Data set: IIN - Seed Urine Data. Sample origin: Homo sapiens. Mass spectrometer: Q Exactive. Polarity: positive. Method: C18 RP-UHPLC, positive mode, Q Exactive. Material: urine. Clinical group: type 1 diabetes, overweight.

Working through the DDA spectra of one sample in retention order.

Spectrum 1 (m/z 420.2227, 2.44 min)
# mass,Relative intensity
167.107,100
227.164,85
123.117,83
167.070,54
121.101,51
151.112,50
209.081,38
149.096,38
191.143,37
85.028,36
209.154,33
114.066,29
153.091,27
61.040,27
Likely formula C19H30O9 ([M+NH4]+, ion C19H34NO9+).
Peaks:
227.164 = C13H23O3+
209.154 = C13H21O2+
209.081 = C11H13O4+
191.143 = C13H19O+
167.107 = C10H15O2+
167.070 = C9H11O3+
153.091 = C9H13O2+
151.112 = C10H15O+
149.096 = C10H13O+
123.117 = C9H15+
121.101 = C9H13+
85.028 = C4H5O2+

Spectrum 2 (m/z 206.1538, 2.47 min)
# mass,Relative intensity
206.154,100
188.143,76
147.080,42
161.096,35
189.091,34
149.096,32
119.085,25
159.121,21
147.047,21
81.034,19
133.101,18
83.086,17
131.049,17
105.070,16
Composition C13H20NO+; not identified further.
Peaks:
206.154 = precursor
188.143 = C13H18N+ (loss of H2O)
161.096 = C11H13O+ (loss of C2H7N)
149.096 = C10H13O+ (loss of C3H7N)
147.080 = C10H11O+ (loss of C3H9N)
133.101 = C10H13+ (loss of C3H7NO)
119.085 = C9H11+ (loss of C4H9NO)
105.070 = C8H9+
83.086 = C6H11+
81.034 = C5H5O+

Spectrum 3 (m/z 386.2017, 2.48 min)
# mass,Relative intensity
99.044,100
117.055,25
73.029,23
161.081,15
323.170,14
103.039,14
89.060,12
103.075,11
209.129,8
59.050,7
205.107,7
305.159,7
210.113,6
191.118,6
Likely formula C15H28O10 ([M+NH4]+, ion C15H32NO10+). Class: Carboxylic acids and derivatives.
Peaks:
323.170 = C14H27O8+ (loss of CH5NO2)
305.159 = C14H25O7+ (loss of CH7NO3)
210.113 = C11H16NO3+
205.107 = C9H17O5+
161.081 = C7H13O4+
117.055 = C5H9O3+
103.075 = C5H11O2+
103.039 = C4H7O3+
99.044 = C5H7O2+
89.060 = C4H9O2+
73.029 = C3H5O2+
59.050 = C3H7O+

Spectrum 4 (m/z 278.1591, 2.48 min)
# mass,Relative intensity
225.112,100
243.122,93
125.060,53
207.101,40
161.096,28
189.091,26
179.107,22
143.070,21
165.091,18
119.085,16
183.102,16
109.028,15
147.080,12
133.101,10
Likely formula C12H20O6 ([M+NH4]+, ion C12H24NO6+).
Peaks:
243.122 = C12H19O5+ (loss of H2O + NH3)
225.112 = C12H17O4+ (loss of 2 H2O + NH3)
207.101 = C12H15O3+ (loss of H9NO3)
189.091 = C12H13O2+ (loss of H11NO4)
183.102 = C10H15O3+ (loss of C2H9NO3)
179.107 = C11H15O2+ (loss of CH9NO4)
165.091 = C10H13O2+
161.096 = C11H13O+
147.080 = C10H11O+
143.070 = C7H11O3+
133.101 = C10H13+
125.060 = C7H9O2+
119.085 = C9H11+
109.028 = C6H5O2+

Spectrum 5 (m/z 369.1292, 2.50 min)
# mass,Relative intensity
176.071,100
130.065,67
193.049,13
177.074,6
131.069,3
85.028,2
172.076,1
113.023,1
Likely formula C16H17NO8 ([M+NH4]+, ion C16H21N2O8+).
Ranked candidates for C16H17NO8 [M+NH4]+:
13% O=C(O)Cc1cn(C2OC(C(=O)O)C(O)C(O)C2O)c2ccccc12 (in silico)
5% Indolylacetylglucuronide, O=C(Cc1c[nH]c2ccccc12)OC1OC(C(=O)O)C(O)C(O)C1O
82% not listed
Peaks:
193.049 = C10H9O4+
176.071 = C10H10NO2+
130.065 = C9H8N+

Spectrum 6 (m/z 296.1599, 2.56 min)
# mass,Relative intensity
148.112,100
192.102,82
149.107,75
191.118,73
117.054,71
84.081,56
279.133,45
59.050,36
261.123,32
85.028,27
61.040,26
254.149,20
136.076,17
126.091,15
Composition C14H22N3O4+; not identified further. Class: Carboxylic acids and derivatives.
Peaks:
279.133 = C14H19N2O4+ (loss of NH3)
261.123 = C14H17N2O3+ (loss of H2O + NH3)
254.149 = C12H20N3O3+ (loss of C2H2O)
192.102 = C11H14NO2+
191.118 = C11H15N2O+
149.107 = C9H13N2+
148.112 = C10H14N+
136.076 = C8H10NO+
126.091 = C7H12NO+
117.054 = C5H9O3+
85.028 = C4H5O2+
84.081 = C5H10N+
59.050 = C3H7O+

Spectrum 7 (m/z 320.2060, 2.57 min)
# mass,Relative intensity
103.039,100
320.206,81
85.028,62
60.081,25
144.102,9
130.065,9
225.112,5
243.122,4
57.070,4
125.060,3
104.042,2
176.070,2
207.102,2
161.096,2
Fragments are those of a acylcarnitine. Mass fits CAR 8:0;O2, C15H29NO6, as [M+H]+.
Peaks:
320.206 = precursor
243.122 = C12H19O5+ (loss of C3H11NO)
225.112 = C12H17O4+ (loss of C3H13NO2)
144.102 = C7H14NO2+
130.065 = C9H8N+
103.039 = C4H7O3+
85.028 = C4H5O2+
60.081 = C3H10N+

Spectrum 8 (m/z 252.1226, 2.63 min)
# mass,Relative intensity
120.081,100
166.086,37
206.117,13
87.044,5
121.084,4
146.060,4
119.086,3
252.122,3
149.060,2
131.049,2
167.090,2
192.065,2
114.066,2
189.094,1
Likely formula C13H17NO4 ([M+H]+, ion C13H18NO4+).
Peaks:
252.122 = precursor
206.117 = C12H16NO2+ (loss of CH2O2)
166.086 = C9H12NO2+ (loss of C4H6O2)
120.081 = C8H10N+
87.044 = C4H7O2+

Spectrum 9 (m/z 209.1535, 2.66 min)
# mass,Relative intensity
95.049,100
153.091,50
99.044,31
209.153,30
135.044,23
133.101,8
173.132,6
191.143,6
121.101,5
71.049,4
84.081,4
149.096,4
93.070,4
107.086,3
Composition C13H21O2+; not identified further.
Peaks:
209.153 = precursor
191.143 = C13H19O+ (loss of H2O)
173.132 = C13H17+ (loss of 2 H2O)
153.091 = C9H13O2+ (loss of C4H8)
149.096 = C10H13O+ (loss of C3H8O)
133.101 = C10H13+ (loss of C3H8O2)
121.101 = C9H13+ (loss of C4H8O2)
99.044 = C5H7O2+
95.049 = C6H7O+
71.049 = C4H7O+

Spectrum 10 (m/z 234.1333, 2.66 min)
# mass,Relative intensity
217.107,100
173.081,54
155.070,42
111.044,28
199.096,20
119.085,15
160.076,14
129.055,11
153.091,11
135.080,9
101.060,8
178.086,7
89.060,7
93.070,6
Composition C10H20NO5+; not identified further.
Peaks:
217.107 = C10H17O5+ (loss of NH3)
199.096 = C10H15O4+ (loss of H2O + NH3)
173.081 = C8H13O4+ (loss of C2H7NO)
155.070 = C8H11O3+ (loss of C2H9NO2)
153.091 = C9H13O2+ (loss of CH7NO3)
135.080 = C9H11O+ (loss of CH9NO4)
129.055 = C6H9O3+
119.085 = C9H11+
111.044 = C6H7O2+
101.060 = C5H9O2+
93.070 = C7H9+
89.060 = C4H9O2+

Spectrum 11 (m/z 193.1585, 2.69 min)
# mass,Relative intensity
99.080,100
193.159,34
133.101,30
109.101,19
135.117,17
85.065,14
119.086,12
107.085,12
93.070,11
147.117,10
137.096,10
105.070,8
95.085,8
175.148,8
Likely formula C13H20O ([M+H]+, ion C13H21O+).
Ranked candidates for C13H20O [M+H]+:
13% Ionone, CC(=O)C=CC1C(C)=CCCC1(C)C
13% pseudoionone, CC(=O)C=CC=C(C)CCC=C(C)C
3% Edulan II, CC1CC=C2C(C)(C)CC=CC2(C)O1
71% not listed
Peaks:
193.159 = precursor
175.148 = C13H19+ (loss of H2O)
147.117 = C11H15+ (loss of C2H6O)
137.096 = C9H13O+ (loss of C4H8)
135.117 = C10H15+ (loss of C3H6O)
133.101 = C10H13+ (loss of C3H8O)
119.086 = C9H11+ (loss of C4H10O)
109.101 = C8H13+ (loss of C5H8O)
107.085 = C8H11+ (loss of C5H10O)
105.070 = C8H9+ (loss of C5H12O)
99.080 = C6H11O+ (loss of C7H10)
95.085 = C7H11+ (loss of C6H10O)
93.070 = C7H9+
85.065 = C5H9O+

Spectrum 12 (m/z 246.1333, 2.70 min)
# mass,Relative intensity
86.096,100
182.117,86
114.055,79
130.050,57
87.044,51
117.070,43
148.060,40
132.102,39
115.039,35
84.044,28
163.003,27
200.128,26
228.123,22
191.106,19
Likely formula C11H19NO5 ([M+H]+, ion C11H20NO5+).
Ranked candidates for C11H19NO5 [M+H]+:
16% 2-(4-carboxybutanoylamino)-3-methylpentanoic acid, CCC(C)C(NC(=O)CCCC(=O)O)C(=O)O
84% not listed
Peaks:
228.123 = C11H18NO4+ (loss of H2O)
200.128 = C10H18NO3+ (loss of CH2O2)
182.117 = C10H16NO2+ (loss of CH2O2 + H2O)
148.060 = C5H10NO4+ (loss of C6H10O)
132.102 = C6H14NO2+
130.050 = C5H8NO3+
117.070 = C9H9+
115.039 = C5H7O3+
114.055 = C5H8NO2+
87.044 = C4H7O2+
86.096 = C5H12N+
84.044 = C4H6NO+

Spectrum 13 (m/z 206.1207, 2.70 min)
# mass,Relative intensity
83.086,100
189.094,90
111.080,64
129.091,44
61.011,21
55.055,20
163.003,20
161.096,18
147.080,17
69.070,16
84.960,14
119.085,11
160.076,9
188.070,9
Ion formula probably C9H20NO2S+.
Peaks:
189.094 = C9H17O2S+ (loss of NH3)
129.091 = C7H13O2+ (loss of C2H7NS)
119.085 = C9H11+ (loss of H9NO2S)
111.080 = C7H11O+ (loss of C2H9NOS)
83.086 = C6H11+
69.070 = C5H9+
61.011 = C2H5S+
55.055 = C4H7+

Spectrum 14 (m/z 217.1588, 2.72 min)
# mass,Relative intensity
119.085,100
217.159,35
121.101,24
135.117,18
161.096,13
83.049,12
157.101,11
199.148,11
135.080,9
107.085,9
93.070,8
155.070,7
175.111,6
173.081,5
Composition C15H21O+; not identified further.
Peaks:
217.159 = precursor
199.148 = C15H19+ (loss of H2O)
175.111 = C12H15O+ (loss of C3H6)
161.096 = C11H13O+ (loss of C4H8)
157.101 = C12H13+ (loss of C3H8O)
135.117 = C10H15+ (loss of C5H6O)
135.080 = C9H11O+ (loss of C6H10)
121.101 = C9H13+ (loss of C6H8O)
119.085 = C9H11+ (loss of C6H10O)
107.085 = C8H11+
93.070 = C7H9+
83.049 = C5H7O+

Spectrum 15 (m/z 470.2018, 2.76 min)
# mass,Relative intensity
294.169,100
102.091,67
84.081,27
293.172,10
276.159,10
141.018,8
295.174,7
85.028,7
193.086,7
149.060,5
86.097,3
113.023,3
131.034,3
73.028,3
Ion formula probably C22H32NO10+.
Peaks:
294.169 = C16H24NO4+
276.159 = C16H22NO3+
193.086 = C11H13O3+
149.060 = C9H9O2+
141.018 = C6H5O4+
102.091 = C5H12NO+
85.028 = C4H5O2+
84.081 = C5H10N+

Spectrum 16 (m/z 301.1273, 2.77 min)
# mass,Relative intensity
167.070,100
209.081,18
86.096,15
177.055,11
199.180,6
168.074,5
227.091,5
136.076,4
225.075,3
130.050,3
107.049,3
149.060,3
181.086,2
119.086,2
Unknown.

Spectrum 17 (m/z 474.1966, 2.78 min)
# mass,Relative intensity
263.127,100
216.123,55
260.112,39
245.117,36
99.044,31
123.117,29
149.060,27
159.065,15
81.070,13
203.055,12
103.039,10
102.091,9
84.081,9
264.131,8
Composition C21H32NO11+; not identified further.
Peaks:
263.127 = C15H19O4+
260.112 = C11H18NO6+
245.117 = C15H17O3+
216.123 = C10H18NO4+
203.055 = C8H11O6+
159.065 = C7H11O4+
149.060 = C9H9O2+
123.117 = C9H15+
103.039 = C4H7O3+
99.044 = C5H7O2+
81.070 = C6H9+

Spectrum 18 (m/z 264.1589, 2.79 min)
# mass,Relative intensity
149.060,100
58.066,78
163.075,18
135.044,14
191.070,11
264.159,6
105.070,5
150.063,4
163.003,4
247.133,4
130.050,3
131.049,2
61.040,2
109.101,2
Composition C15H22NO3+; not identified further.
Ranked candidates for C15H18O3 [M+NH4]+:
13% 4-[(2R)-6-methyl-4-oxohept-5-en-2-yl]benzoic acid, CC(C)=CC(=O)CC(C)c1ccc(C(=O)O)cc1
87% not listed
Peaks:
264.159 = precursor
191.070 = C11H11O3+ (loss of C4H11N)
163.075 = C10H11O2+
149.060 = C9H9O2+
135.044 = C8H7O2+
105.070 = C8H9+
58.066 = C3H8N+

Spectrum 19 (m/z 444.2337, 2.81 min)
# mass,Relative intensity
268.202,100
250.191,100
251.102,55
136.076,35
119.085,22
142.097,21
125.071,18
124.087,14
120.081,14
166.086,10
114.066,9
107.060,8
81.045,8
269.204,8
Likely formula C20H33N3O8 ([M+H]+, ion C20H34N3O8+).
Ranked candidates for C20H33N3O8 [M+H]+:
13% CCCCCCCC(=O)NC(COC1OC(C(=O)O)C(O)C(O)C1O)Cc1cnc[nH]1 (in silico)
87% not listed
Peaks:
268.202 = C14H26N3O2+
251.102 = C12H15N2O4+
250.191 = C14H24N3O+
166.086 = C9H12NO2+
142.097 = C6H12N3O+
136.076 = C8H10NO+
125.071 = C6H9N2O+
124.087 = C6H10N3+
120.081 = C8H10N+
119.085 = C9H11+
114.066 = C4H8N3O+
107.060 = C6H7N2+
81.045 = C4H5N2+

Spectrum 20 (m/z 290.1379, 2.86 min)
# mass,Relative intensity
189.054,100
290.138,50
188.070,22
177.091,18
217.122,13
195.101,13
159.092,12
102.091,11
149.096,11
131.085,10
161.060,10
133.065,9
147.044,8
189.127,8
Composition C16H20NO4+; not identified further.
Peaks:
290.138 = precursor
217.122 = C14H17O2+ (loss of C2H3NO2)
195.101 = C11H15O3+ (loss of C5H5NO)
189.127 = C13H17O+
189.054 = C11H9O3+
188.070 = C11H10NO2+
177.091 = C11H13O2+
161.060 = C10H9O2+
149.096 = C10H13O+
147.044 = C9H7O2+
133.065 = C9H9O+
131.085 = C10H11+
102.091 = C5H12NO+
